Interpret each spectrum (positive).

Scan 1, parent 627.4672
89.059/0.154 = C4H9O2+ | 117.092/0.093 = C6H13O2+ | 133.087/0.439 = C6H13O3+ | 177.112/0.410 = C8H17O4+ | 221.137/0.173 = C10H21O5+ | 257.247/0.285 = C16H33O2+ | 283.177/0.108 = C12H27O7+ | 301.274/0.266 = C18H37O3+ | 459.281/0.209 = C20H43O11+ | 627.468/1.000 = C32H67O11+ precursor
Which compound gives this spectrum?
Likely formula C32H66O11 ([M+H]+, ion C32H67O11+). Likely class: Organooxygen compounds. Confidence 0.95. Retention time: 6.6 min.
Candidates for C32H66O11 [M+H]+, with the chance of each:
- CCCCCCCCCCCCOCCOCCOCCOCCOCCOCCOCCOCCOCCOCCO 0.46
- something else 0.54

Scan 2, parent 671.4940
89.060/0.193 = C4H9O2+ | 133.086/0.411 = C6H13O3+ | 177.112/0.277 = C8H17O4+ | 221.139/0.198 = C10H21O5+ | 257.247/0.338 = C16H33O2+ | 301.276/0.118 = C18H37O3+ | 309.189/0.101 = C14H29O7+ | 397.242/0.078 = C18H37O9+ | 503.305/0.095 = C22H47O12+ | 671.494/1.000 = C34H71O12+ precursor
Best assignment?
Likely formula C34H70O12 ([M+H]+, ion C34H71O12+). Likely class: Organooxygen compounds. Confidence 0.93. Retention time: 6.6 min.
Candidates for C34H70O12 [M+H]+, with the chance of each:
- CCCCCCCCCCCCOCCOCCOCCOCCOCCOCCOCCOCCOCCOCCOCCO 0.45
- something else 0.55

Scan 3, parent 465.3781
89.060/0.154 | 133.086/0.346 | 177.112/0.252 | 221.139/0.058 | 239.149/0.063 = C10H23O6+ | 271.262/0.143 = C17H35O2+ | 283.175/0.512 = C12H27O7+ | 284.178/0.068 | 315.290/0.088 = C19H39O3+ | 465.377/1.000 = C25H53O7+ precursor
What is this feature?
Likely formula C25H52O7 ([M+H]+, ion C25H53O7+). Confidence 0.98. Retention time: 7.0 min.
Candidates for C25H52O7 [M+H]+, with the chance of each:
- CCCCCCCCCCCCCOCCOCCOCCOCCOCCOCCO 0.34
- CC(C)CCCCCCCCCCOCCOCCOCCOCCOCCOCCO 0.13
- something else 0.53

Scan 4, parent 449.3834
89.060/0.125 | 133.085/0.261 | 151.097/0.043 = C6H15O4+ | 177.113/0.145 | 211.239/0.039 | 239.149/0.670 = C10H23O6+ | 240.152/0.058 | 299.296/0.099 = C19H39O2+ | 343.317/0.051 | 449.382/1.000 = C25H53O6+ precursor
Best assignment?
Ion formula C25H53O6+; adduct and structure open. Likely class: Organooxygen compounds. Confidence 0.99. Retention time: 7.7 min.

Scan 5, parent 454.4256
124.086/0.034 | 216.203/0.035 | 226.217/1.000 = C14H28NO+ | 227.220/0.112 | 244.228/0.292 = C14H30NO2+ | 245.232/0.146 | 254.248/0.164 = C16H32NO+ | 272.256/0.081 = C16H34NO2+ | 452.479/0.154 | 454.425/0.095 = C28H56NO3+ precursor
What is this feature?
Likely formula C28H55NO3 ([M+H]+, ion C28H56NO3+). Likely class: Fatty Acyls. Confidence 0.98. Retention time: 9.2 min.
Candidates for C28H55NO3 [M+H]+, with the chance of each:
- CCCCCCCCCCCCCC(=O)OCCNC(=O)CCCCCCCCCCC (in silico) 0.16
- N-dodecanoyl-N-(2-hydroxyethyl)tetradecanamide, CCCCCCCCCCCCCC(=O)N(CCO)C(=O)CCCCCCCCCCC 0.04
- something else 0.80

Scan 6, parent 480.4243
89.058/0.083 | 127.148/0.062 = C9H19+ | 133.086/0.231 | 177.110/0.109 | 239.148/0.199 = C10H23O6+ | 419.373/0.053 = C24H51O5+ loss of C2H7NO | 463.398/1.000 = C26H55O6+ loss of NH3 | 464.400/0.371 | 465.398/0.103 | 480.423/0.331 = C26H58NO6+ precursor
What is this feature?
Likely formula C26H54O6 ([M+NH4]+, ion C26H58NO6+). Likely class: Organooxygen compounds. Confidence 0.95. Retention time: 8.0 min.
Candidates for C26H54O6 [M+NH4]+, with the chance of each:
- 2-[2-[2-[2-(2-hexadecoxyethoxy)ethoxy]ethoxy]ethoxy]ethanol, CCCCCCCCCCCCCCCCOCCOCCOCCOCCOCCO 0.46
- something else 0.54

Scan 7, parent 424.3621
89.058/0.063 | 151.098/0.361 | 195.123/0.087 = C8H19O5+ | 239.149/0.121 = C10H23O6+ | 309.287/0.057 | 347.316/1.000 = C20H43O4+ loss of C2H7NO2 | 363.310/0.278 = C20H43O5+ loss of C2H7NO | 407.336/0.416 = C22H47O6+ loss of NH3 | 408.337/0.114 | 424.360/0.077 = C22H50NO6+ precursor
Best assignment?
Ion formula C22H50NO6+; adduct and structure open. Likely class: Organooxygen compounds. Confidence 0.97. Retention time: 6.7 min.

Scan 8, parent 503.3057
89.060/0.137 = C4H9O2+ | 133.087/0.472 = C6H13O3+ | 134.092/0.059 | 177.113/0.360 = C8H17O4+ | 219.121/0.053 = C10H19O5+ | 221.138/0.150 = C10H21O5+ | 239.150/0.051 = C10H23O6+ | 265.166/0.088 = C12H25O6+ | 283.173/0.067 = C12H27O7+ | 503.305/1.000 = C22H47O12+ precursor
Identity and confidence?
Ion formula C22H47O12+; adduct and structure open. Likely class: Organooxygen compounds. Confidence 0.99. Retention time: 2.8 min.

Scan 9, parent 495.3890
89.060/0.250 = C4H9O2+ | 133.086/0.486 = C6H13O3+ | 177.112/0.375 = C8H17O4+ | 213.221/0.083 = C14H29O+ | 221.140/0.101 = C10H21O5+ | 257.247/0.250 = C16H33O2+ | 301.275/0.173 = C18H37O3+ | 327.203/0.309 = C14H31O8+ | 328.206/0.066 | 495.389/1.000 = C26H55O8+ precursor
What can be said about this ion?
Likely formula C26H54O8 ([M+H]+, ion C26H55O8+). Likely class: Organooxygen compounds. Confidence 0.98. Retention time: 6.7 min.
Candidates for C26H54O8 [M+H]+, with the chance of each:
- Dodecylheptaglycol, CCCCCCCCCCCCOCCOCCOCCOCCOCCOCCOCCO 0.48
- something else 0.52

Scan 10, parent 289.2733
85.102/0.083 = C6H13+ | 89.059/0.178 | 107.071/1.000 = C4H11O3+ | 108.078/0.046 | 141.165/0.021 | 183.214/0.051 | 289.274/0.270 = C17H37O3+ precursor
Which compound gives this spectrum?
Likely formula C17H36O3 ([M+H]+, ion C17H37O3+). Confidence 0.99. Retention time: 7.1 min.
Candidates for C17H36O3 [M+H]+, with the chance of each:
- 2-(2-tridecoxyethoxy)ethanol, CCCCCCCCCCCCCOCCOCCO 0.39
- 2-[2-(11-methyldodecoxy)ethoxy]ethanol, CC(C)CCCCCCCCCCOCCOCCO 0.04
- something else 0.57

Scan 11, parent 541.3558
133.086/0.043 = C6H13O3+ | 171.139/1.000 = C10H19O2+ | 172.143/0.103 | 177.112/0.064 = C8H17O4+ | 215.163/0.022 | 221.136/0.022 | 303.224/0.043 | 541.355/0.118 = C26H53O11+ precursor
Identity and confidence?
Likely formula C26H52O11 ([M+H]+, ion C26H53O11+). Likely class: Fatty Acyls. Confidence 0.96. Retention time: 5.0 min.
Candidates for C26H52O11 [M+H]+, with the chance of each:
- CCCCCCCC(=O)OCCOCCOCCOCCOCCOCCOCCOCCOCCO 0.51
- CCCCC(CC)C(=O)OCCOCCOCCOCCOCCOCCOCCOCCOCCO 0.14
- something else 0.35

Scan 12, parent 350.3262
89.062/0.259 | 107.071/0.252 = C4H11O3+ | 133.089/0.277 | 151.097/0.955 = C6H15O4+ | 152.095/0.125 | 195.129/0.137 | 266.206/0.105 | 289.267/0.247 | 333.301/1.000 = C19H41O4+ loss of NH3 | 334.303/0.247
Which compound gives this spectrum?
Ion formula C19H44NO4+; adduct and structure open. This ion alone may not settle the call. Confidence 0.91. Retention time: 7.1 min.

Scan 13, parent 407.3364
89.060/0.144 | 133.086/0.331 | 169.194/0.031 = C12H25+ | 177.112/0.119 | 239.150/0.424 = C10H23O6+ | 240.152/0.040 | 257.247/0.107 | 301.272/0.051 | 363.307/0.034 | 407.337/1.000 = C22H47O6+ precursor
Which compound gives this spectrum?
[M+H]+ of C22H46O6. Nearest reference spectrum Laureth-5, CCCCCCCCCCCCOCCOCCOCCOCCOCCO; the fit is partial, so an isomer is as likely. Branching and double-bond position are not determined by this spectrum. (Organooxygen compounds) May be an in-source fragment of scan 7. Retention time: 6.7 min.

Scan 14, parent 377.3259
89.060/0.137 | 107.071/0.036 = C4H11O3+ | 133.086/0.256 | 151.098/0.027 | 177.112/0.106 | 183.212/0.048 = C13H27+ | 195.123/0.761 = C8H19O5+ | 196.128/0.060 | 271.263/0.040 = C17H35O2+ | 377.326/1.000 = C21H45O5+ precursor
Annotation?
Likely formula C21H44O5 ([M+H]+, ion C21H45O5+). Likely class: Organooxygen compounds. Confidence 0.95. Retention time: 7.1 min.
Candidates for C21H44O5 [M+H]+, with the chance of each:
- 2-[2-[2-(2-tridecoxyethoxy)ethoxy]ethoxy]ethanol, CCCCCCCCCCCCCOCCOCCOCCOCCO 0.43
- 2-[2-[2-[2-(11-methyldodecoxy)ethoxy]ethoxy]ethoxy]ethanol, CC(C)CCCCCCCCCCOCCOCCOCCOCCO 0.05
- something else 0.52

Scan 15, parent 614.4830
89.059/0.051 = C4H9O2+ | 133.086/0.132 = C6H13O3+ | 177.111/0.072 = C8H17O4+ | 183.209/0.026 | 315.294/0.025 | 553.426/0.055 = C29H61O9+ loss of C2H7NO | 554.444/0.026 | 597.454/0.223 = C31H65O10+ loss of NH3 | 598.455/0.077 | 614.483/1.000 = C31H68NO10+ precursor
Identity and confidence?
Ion formula C31H68NO10+; adduct and structure open. Likely class: Organooxygen compounds. Confidence 0.98. Retention time: 7.0 min.

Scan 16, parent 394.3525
107.071/0.115 = C4H11O3+ | 133.088/0.076 | 151.097/0.099 = C6H15O4+ | 177.116/0.057 | 195.123/0.200 = C8H19O5+ | 333.300/0.284 = C19H41O4+ loss of C2H7NO | 334.306/0.077 | 377.325/1.000 = C21H45O5+ loss of NH3 | 378.329/0.201 | 379.336/0.036
Identity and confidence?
Likely formula C21H44O5 ([M+NH4]+, ion C21H48NO5+). Likely class: Organooxygen compounds. Confidence 0.97. Retention time: 7.1 min.
Candidates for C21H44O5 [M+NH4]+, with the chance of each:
- 2-[2-[2-(2-tridecoxyethoxy)ethoxy]ethoxy]ethanol, CCCCCCCCCCCCCOCCOCCOCCOCCO 0.24
- 2-[2-[2-[2-(11-methyldodecoxy)ethoxy]ethoxy]ethoxy]ethanol, CC(C)CCCCCCCCCCOCCOCCOCCOCCO 0.10
- CCCCCCCCCC(C)CCOCCOCCOCCOCCO (in silico) 0.03
- something else 0.63

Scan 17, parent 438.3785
89.058/0.087 | 104.070/0.070 | 195.119/0.165 | 239.151/0.366 | 361.330/0.102 = C21H45O4+ loss of C2H7NO2 | 377.324/0.199 = C21H45O5+ loss of C2H7NO | 378.327/0.095 | 421.350/1.000 = C23H49O6+ loss of NH3 | 422.358/0.354 | 438.379/0.219 = C23H52NO6+ precursor
What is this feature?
Likely formula C23H48O6 ([M+NH4]+, ion C23H52NO6+). Likely class: Organooxygen compounds. Confidence 0.92. Retention time: 7.1 min.
Candidates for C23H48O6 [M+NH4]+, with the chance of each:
- 2-[2-[2-[2-(2-tridecoxyethoxy)ethoxy]ethoxy]ethoxy]ethanol, CCCCCCCCCCCCCOCCOCCOCCOCCOCCO 0.37
- CCCCCCCCCCC(C)COCCOCCOCCOCCOCCO (in silico) 0.03
- something else 0.60

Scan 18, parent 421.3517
89.060/0.101 | 133.086/0.299 | 177.112/0.174 | 183.208/0.031 | 195.125/0.031 | 239.150/0.409 = C10H23O6+ | 240.153/0.059 | 271.264/0.075 | 339.287/0.040 | 421.352/1.000 = C23H49O6+ precursor
Which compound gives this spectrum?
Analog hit: Laureth-5 | CCCCCCCCCCCCOCCOCCOCCOCCOCCO | [M+H]+ | delta +14.0157 | +CH2. (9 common, 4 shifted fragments) Ion C23H49O6+, neutral C23H48O6. Suggests one more CH2 (methylated form or homolog). Treat the relationship as a lead only. Possibly an in-source product of scan 17. Retention time: 7.1 min.

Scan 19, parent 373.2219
89.059/0.100 = C4H9O2+ | 125.065/0.083 | 135.118/0.163 = C10H15+ | 150.136/0.074 | 175.149/0.266 = C13H19+ | 176.154/0.124 | 177.113/0.098 | 193.158/0.273 = C13H21O+ | 211.168/1.000 = C13H23O2+ | 373.216/0.077
Which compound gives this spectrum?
Likely formula C19H32O7 ([M+H]+, ion C19H33O7+). Confidence 0.92. Retention time: 3.1 min.

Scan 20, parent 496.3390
89.063/0.096 | 104.109/0.269 | 184.075/0.941 = C12H10NO+ | 209.102/0.095 | 319.278/0.107 | 354.300/0.100 = C21H40NO3+ | 373.207/0.104 | 375.204/0.121 | 478.339/0.146 | 496.339/1.000 = C24H51NO7P+ precursor
What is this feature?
Ion formula C24H51NO7P+; adduct and structure open. Likely class: Glycerophospholipids. Confidence 1.00. Retention time: 5.9 min.

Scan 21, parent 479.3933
89.060/0.229 | 133.086/0.525 | 177.113/0.236 | 239.146/0.089 | 283.173/1.000 = C12H27O7+ | 284.172/0.181 | 285.280/0.111 = C18H37O2+ | 329.303/0.225 = C20H41O3+ | 383.326/0.085 | 479.398/0.751 = C26H55O7+ precursor
Which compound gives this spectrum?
Likely formula C26H54O7 ([M+H]+, ion C26H55O7+). Likely class: Organooxygen compounds. Confidence 0.93. Retention time: 7.4 min.
Candidates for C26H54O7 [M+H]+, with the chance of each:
- 3,6,9,12,15,18-Hexaoxadotriacontan-1-ol, CCCCCCCCCCCCCCOCCOCCOCCOCCOCCOCCO 0.47
- something else 0.53

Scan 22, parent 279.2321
95.087/0.132 = C7H11+ | 109.102/0.098 | 123.116/0.082 = C9H15+ | 151.147/0.056 = C11H19+ | 177.126/0.038 = C12H17O+ | 195.138/0.063 = C12H19O2+ loss of C6H12 | 209.147/0.039 | 223.168/0.068 = C14H23O2+ loss of C4H8 | 261.224/0.051 | 279.231/1.000 = C18H31O2+ precursor
Annotation?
Ion formula C18H31O2+; adduct and structure open. Confidence 1.00. Retention time: 6.0 min.

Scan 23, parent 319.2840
85.102/0.035 | 89.060/0.318 | 99.118/0.031 | 133.087/0.274 | 134.087/0.029 | 151.097/1.000 = C6H15O4+ | 152.099/0.070 | 169.195/0.033 | 257.247/0.075 = C16H33O2+ loss of C2H6O2 | 319.284/0.578 = C18H39O4+ precursor
Which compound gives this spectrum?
Ion formula C18H39O4+; adduct and structure open. Likely class: Organooxygen compounds. Confidence 0.99. Retention time: 6.7 min.

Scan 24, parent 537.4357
89.060/0.117 | 133.086/0.418 | 177.112/0.373 | 221.140/0.126 | 239.149/0.075 = C10H23O6+ | 299.294/0.135 = C19H39O2+ | 327.203/0.504 = C14H31O8+ | 328.206/0.090 | 343.319/0.124 = C21H43O3+ | 537.436/1.000 = C29H61O8+ precursor
What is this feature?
Likely formula C29H60O8 ([M+H]+, ion C29H61O8+). Likely class: Organooxygen compounds. Confidence 0.98. Retention time: 7.7 min.
Candidates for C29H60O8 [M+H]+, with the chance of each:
- CCCCCCCCCCCCCCCOCCOCCOCCOCCOCCOCCOCCO 0.29
- something else 0.71

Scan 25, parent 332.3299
91.054/0.052 = C7H7+ | 149.061/0.012 | 151.097/0.011 | 195.138/0.011 | 205.196/0.012 = C15H25+ | 207.114/0.011 | 220.088/0.012 | 240.270/0.142 = C16H34N+ loss of C7H8 | 267.237/0.012 | 332.331/1.000 = C23H42N+ precursor
Best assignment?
Benzyl-dimethyl-tetradecylammonium, CCCCCCCCCCCCCC[N+](C)(C)Cc1ccccc1 or a close isomer (C23H42N, [M]+). Likely class: Benzene and substituted derivatives. Confidence 1.00. Retention time: 6.5 min.
Candidates, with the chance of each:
- Benzyl-dimethyl-tetradecylammonium, CCCCCCCCCCCCCC[N+](C)(C)Cc1ccccc1 as [M]+ 0.43
- N-benzyl-14-methylpentadecan-1-amine, CC(C)CCCCCCCCCCCCCNCc1ccccc1 as [M+H]+ 0.05
- Piptamine(antibiotic), CCCCCCCCCCCCCCCN(C)Cc1ccccc1 as [M+H]+ 0.03
- something else 0.49

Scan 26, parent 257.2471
89.059/0.033 | 95.086/0.013 = C7H11+ | 101.060/0.022 = C5H9O2+ | 103.076/0.045 = C5H11O2+ | 117.089/0.028 = C6H13O2+ | 173.154/0.015 = C10H21O2+ loss of C6H12 | 201.183/0.013 | 219.213/0.013 | 237.225/0.014 | 257.247/1.000 = C16H33O2+ precursor
Identity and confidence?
Ion formula C16H33O2+; adduct and structure open. Likely class: Fatty Acyls. Possibly formed in the source. Confidence 1.00. Retention time: 7.6 min.

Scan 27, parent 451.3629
89.060/0.186 | 133.086/0.483 | 177.112/0.304 | 213.221/0.077 = C14H29O+ | 221.139/0.056 | 257.248/0.218 | 283.176/0.409 = C12H27O7+ | 284.181/0.071 | 301.274/0.114 | 451.364/1.000 = C24H51O7+ precursor
Best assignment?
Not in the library, but it fragments like Laureth-5 (CCCCCCCCCCCCOCCOCCOCCOCCOCCO) offset by +44.0262 = +C2H4O. (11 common, 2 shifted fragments) So [M+H]+ of C24H50O7. The link is tentative. Retention time: 6.7 min.

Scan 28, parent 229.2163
83.088/0.014 | 85.101/0.022 = C6H13+ | 89.059/0.023 | 97.100/0.013 = C7H13+ | 101.060/0.012 = C5H9O2+ | 103.076/0.057 = C5H11O2+ | 167.143/0.013 = C11H19O+ loss of C3H10O | 191.176/0.019 | 209.188/0.012 | 229.216/1.000 = C14H29O2+ precursor
Identity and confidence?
Likely formula C14H28O2 ([M+H]+, ion C14H29O2+). Likely class: Fatty Acyls. Confidence 0.97. Retention time: 7.0 min.
Candidates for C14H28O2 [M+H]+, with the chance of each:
- Ethyl dodecanoate, CCCCCCCCCCCC(=O)OCC 0.32
- Methyl tridecanoate, CCCCCCCCCCCCC(=O)OC 0.08
- something else 0.60

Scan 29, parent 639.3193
113.099/0.022 | 123.085/0.023 | 148.987/0.286 = C2H6NaO4S+ | 171.095/0.022 | 189.168/0.028 | 271.176/0.020 | 291.158/0.020 | 331.156/1.000 | 332.158/0.206 | 333.147/0.043
What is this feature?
Ion formula C28H56NaO10S2+; adduct and structure open. Confidence 0.94. Retention time: 5.1 min.

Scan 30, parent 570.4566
89.060/0.052 = C4H9O2+ | 133.086/0.127 = C6H13O3+ | 177.112/0.106 = C8H17O4+ | 271.268/0.036 | 315.296/0.029 | 371.227/0.059 = C16H35O9+ | 509.401/0.069 = C27H57O8+ loss of C2H7NO | 553.433/0.331 = C29H61O9+ loss of NH3 | 554.435/0.128 | 570.455/1.000 = C29H64NO9+ precursor
Identity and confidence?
Likely formula C29H60O9 ([M+NH4]+, ion C29H64NO9+). Likely class: Organooxygen compounds. Confidence 0.93. Retention time: 7.0 min.
Candidates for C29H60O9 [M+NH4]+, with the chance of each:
- CCCCCCCCCCCCCOCCOCCOCCOCCOCCOCCOCCOCCO 0.33
- CC(C)CCCCCCCCCCOCCOCCOCCOCCOCCOCCOCCOCCO 0.07
- something else 0.60

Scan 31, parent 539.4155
89.059/0.202 = C4H9O2+ | 117.092/0.069 = C6H13O2+ | 133.086/0.486 = C6H13O3+ | 177.112/0.396 = C8H17O4+ | 213.221/0.066 = C14H29O+ | 221.139/0.112 = C10H21O5+ | 257.248/0.228 = C16H33O2+ | 301.275/0.215 = C18H37O3+ | 371.228/0.285 = C16H35O9+ | 539.414/1.000 = C28H59O9+ precursor
What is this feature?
Likely formula C28H58O9 ([M+H]+, ion C28H59O9+). Likely class: Organooxygen compounds. Confidence 0.97. Retention time: 6.6 min.
Candidates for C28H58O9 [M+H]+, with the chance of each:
- Octaethylene glycol monododecyl ether, CCCCCCCCCCCCOCCOCCOCCOCCOCCOCCOCCOCCO 0.50
- something else 0.50

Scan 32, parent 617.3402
83.087/0.030 | 95.083/0.023 | 109.100/0.033 | 165.162/0.026 | 183.175/1.000 = C12H23O+ | 184.180/0.150 | 185.184/0.023 | 209.225/0.026 | 291.164/0.046 = C14H27O4S+ | 309.172/0.104
What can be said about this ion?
Ion formula C28H57O10S2+; adduct and structure open. Confidence 0.96. Retention time: 5.1 min.
Candidates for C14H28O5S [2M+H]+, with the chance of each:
- 2-dodecanoyloxyethanesulfonic acid, CCCCCCCCCCCC(=O)OCCS(=O)(=O)O 0.30
- something else 0.70

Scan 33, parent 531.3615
279.078/0.456 | 280.086/0.062 | 307.108/0.098 = C16H20O4P+ | 335.146/0.128 | 363.176/0.093 | 419.234/1.000 = C24H36O4P+ | 420.239/0.287 | 475.298/0.513 = C28H44O4P+ loss of C4H8 | 476.291/0.129 | 531.358/0.087 = C32H52O4P+ precursor
What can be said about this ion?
Likely formula C32H51O4P ([M+H]+, ion C32H52O4P+). Confidence 0.95. Retention time: 9.3 min.
Candidates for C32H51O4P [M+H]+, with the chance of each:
- CCOP(=O)(Oc1c(C(C)(C)C)cc(C)cc1C(C)(C)C)Oc1c(C(C)(C)C)cc(C)cc1C(C)(C)C (in silico) 0.09
- bis(2,4-ditert-butyl-6-methylphenyl) ethyl phosphate, CCOP(=O)(Oc1c(C)cc(C(C)(C)C)cc1C(C)(C)C)Oc1c(C)cc(C(C)(C)C)cc1C(C)(C)C 0.08
- something else 0.83

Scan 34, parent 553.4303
89.060/0.261 = C4H9O2+ | 133.086/0.583 = C6H13O3+ | 177.112/0.416 = C8H17O4+ | 221.139/0.101 = C10H21O5+ | 255.228/0.085 | 265.165/0.078 = C12H25O6+ | 271.262/0.221 = C17H35O2+ | 315.290/0.182 = C19H39O3+ | 371.229/0.319 = C16H35O9+ | 553.431/1.000 = C29H61O9+ precursor
What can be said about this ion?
Likely formula C29H60O9 ([M+H]+, ion C29H61O9+). Likely class: Organooxygen compounds. Confidence 0.97. Retention time: 7.0 min.
Candidates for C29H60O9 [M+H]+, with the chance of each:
- CCCCCCCCCCCCCOCCOCCOCCOCCOCCOCCOCCOCCO 0.36
- CC(C)CCCCCCCCCCOCCOCCOCCOCCOCCOCCOCCOCCO 0.05
- something else 0.59

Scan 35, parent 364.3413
89.059/0.157 | 97.099/0.063 | 99.119/0.081 | 107.072/0.307 | 133.083/0.125 | 151.097/0.546 = C6H15O4+ | 303.284/0.156 | 304.299/0.080 | 347.317/1.000 = C20H43O4+ loss of NH3 | 348.329/0.126
Identity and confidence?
Ion formula C20H46NO4+; adduct and structure open. This ion alone may not settle the call. Confidence 0.94. Retention time: 7.5 min.

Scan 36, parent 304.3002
91.055/0.067 = C7H7+ | 92.059/0.013 | 105.033/0.015 | 128.080/0.015 | 136.110/0.012 | 179.081/0.013 | 212.238/0.112 = C14H30N+ loss of C7H8 | 213.232/0.014 | 214.256/0.014 | 304.301/1.000 = C21H38N+ precursor
Identity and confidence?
Ion formula C21H38N+; adduct and structure open. Likely class: Benzene and substituted derivatives. Confidence 1.00. Retention time: 5.9 min.

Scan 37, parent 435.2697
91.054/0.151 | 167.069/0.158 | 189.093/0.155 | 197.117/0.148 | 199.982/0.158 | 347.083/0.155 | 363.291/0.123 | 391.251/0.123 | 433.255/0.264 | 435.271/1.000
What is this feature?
Not annotated. Retention time: 4.1 min.

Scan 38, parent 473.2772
89.059/0.024 | 133.085/0.073 = C6H13O3+ | 177.112/0.036 | 239.151/0.164 | 243.233/0.044 = C15H31O2+ | 287.255/0.036 | 393.321/1.000 = C21H45O6+ loss of SO3 | 394.324/0.283 | 395.323/0.023
Best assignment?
Likely formula C21H44O9S ([M+H]+, ion C21H45O9S+). Likely class: Organic sulfuric acids and derivatives. Confidence 0.91. Retention time: 5.7 min.
Candidates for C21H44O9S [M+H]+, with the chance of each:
- CCCCCCCCCCCOCCOCCOCCOCCOCCOS(=O)(=O)O (in silico) 0.20
- something else 0.80

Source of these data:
Organism or sample type: Homo sapiens
MS platform: maXis
Preparation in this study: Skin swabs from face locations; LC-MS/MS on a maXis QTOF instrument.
Sample: time: day 14, 88 hours after use; material: facial skin swab; treatment: Colgate facial cleanser
Data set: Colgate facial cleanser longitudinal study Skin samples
Tags: Facial cleanser, skin, temporal
